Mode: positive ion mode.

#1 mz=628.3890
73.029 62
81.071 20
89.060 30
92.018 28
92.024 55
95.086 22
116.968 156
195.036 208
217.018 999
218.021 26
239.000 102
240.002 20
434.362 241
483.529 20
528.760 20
Unknown. RT 8.8 min.

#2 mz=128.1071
70.066 999 C4H8N+
82.066 37
83.086 38
84.081 45 C5H10N+
88.076 39
110.097 41 C7H12N+
111.092 48
128.107 555 C7H14NO+ precursor
Ion formula C7H14NO+; adduct and structure open. RT 8.8 min.

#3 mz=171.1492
55.055 51 C4H7+
70.066 70 C4H8N+
72.045 540 C3H6NO+
83.086 162 C6H11+
89.071 752 C3H9N2O+
92.022 40
111.092 195 C6H11N2+
112.095 16
112.112 34 C7H14N+
171.149 999 C9H19N2O+ precursor
Ion C9H19N2O+, likely [M+H]+ of C9H18N2O; structure open. RT 8.9 min.
Chance of each structure for C9H18N2O [M+H]+: 3-Cyclohexyl-1,1-dimethylurea, CN(C)C(=O)NC1CCCCC1, p=28%; none of these, p=72%

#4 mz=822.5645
60.082 41 C3H10N+
86.097 192 C5H12N+
104.107 22
125.000 109 C2H6O4P+
184.073 999 C5H15NO4P+
804.555 33
822.568 94 C46H81NO9P+ precursor
Ion C46H81NO9P+, likely [M+H]+ of C46H80NO9P; structure open. RT 8.9 min.

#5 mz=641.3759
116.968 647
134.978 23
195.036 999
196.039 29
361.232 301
No annotation. RT 8.9 min.

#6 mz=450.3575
57.071 185 C4H9+
58.074 47
59.061 223
60.082 999
69.070 23
71.086 366 C5H11+
72.089 100
73.029 26
85.102 294 C6H13+
86.105 105
92.018 45
92.024 70
149.023 422 C8H5O3+
150.027 132
151.028 46
Ion formula C27H48NO4+; adduct and structure open. This ion alone may not settle the call. RT 8.9 min.

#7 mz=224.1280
58.066 126 C3H8N+
60.081 40 C3H10N+
75.083 16
79.055 156 C6H7+
80.948 24
81.070 23 C6H9+
91.055 25 C7H7+
92.023 87
93.070 354 C7H9+
98.984 73
105.045 17
116.968 20
121.065 242 C8H9O+
149.023 35
165.054 365 C9H9O3+
219.128 18
224.128 999 C12H18NO3+ precursor
Ion formula C12H18NO3+; adduct and structure open. RT 9.0 min.
Chance of each structure for C12H18NO3 [M]+: tyrosine betaine, C[N+](C)(C)C(Cc1ccc(O)cc1)C(=O)O, p=10%; C[N+](C)(C)CC(OC(=O)O)c1ccccc1 (in silico), p=5%; none of these, p=85%

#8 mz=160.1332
58.066 42 C3H8N+
72.045 225 C3H6NO+
84.081 999 C5H10N+
98.985 102
99.081 21
114.103 21
116.968 24
117.963 22
142.098 20
142.123 871 C8H16NO+
143.126 49
160.133 38 C8H18NO2+ precursor
Ion formula C8H18NO2+; adduct and structure open. RT 9.0 min.

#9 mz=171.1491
55.055 37 C4H7+
70.066 63 C4H8N+
72.045 538 C3H6NO+
83.086 144 C6H11+
89.071 717 C3H9N2O+
110.097 23
111.092 126 C6H11N2+
112.112 40 C7H14N+
148.977 34
171.149 999 C9H19N2O+ precursor
Ion C9H19N2O+, likely [M+H]+ of C9H18N2O; structure open. RT 9.0 min.
Chance of each structure for C9H18N2O [M+H]+: 3-Cyclohexyl-1,1-dimethylurea, CN(C)C(=O)NC1CCCCC1, p=28%; none of these, p=72%

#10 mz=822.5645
60.081 40 C3H10N+
71.074 22
86.097 204 C5H12N+
104.107 30
125.000 116 C2H6O4P+
184.073 999 C5H15NO4P+
804.552 20
822.569 94 C46H81NO9P+ precursor
Ion C46H81NO9P+, likely [M+H]+ of C46H80NO9P; structure open. Likely class: Glycerophospholipids. RT 9.0 min.

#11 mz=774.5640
60.082 40
86.097 169 C5H12N+
125.000 89 C2H6O4P+
184.073 999 C5H15NO4P+
185.077 21
774.564 126 C42H81NO9P+ precursor
Ion formula C42H81NO9P+; adduct and structure open. Likely class: Glycerophospholipids. RT 9.0 min.

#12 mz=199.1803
58.066 24
62.983 21
72.045 76 C3H6NO+
74.097 999 C4H12N+
83.086 85 C6H11+
98.097 391 C6H12N+
98.976 216
99.100 31
100.076 319 C5H10NO+
116.986 116
117.103 24
134.997 29
139.123 25
156.138 67 C9H18NO+
199.180 431 C11H23N2O+ precursor
Ion C11H23N2O+, likely [M+H]+ of C11H22N2O; structure open. RT 9.0 min.
Chance of each structure for C11H22N2O [M+H]+: 3-cyclohexyl-1,1-diethylurea, CCN(CC)C(=O)NC1CCCCC1, p=14%; none of these, p=86%

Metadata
Organism: Homo sapiens
Mass spectrometer: Q-Exactive MS
Study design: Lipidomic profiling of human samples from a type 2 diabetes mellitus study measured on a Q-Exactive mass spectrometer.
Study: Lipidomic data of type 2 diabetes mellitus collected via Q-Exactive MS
Tags: metabolomics
Accession: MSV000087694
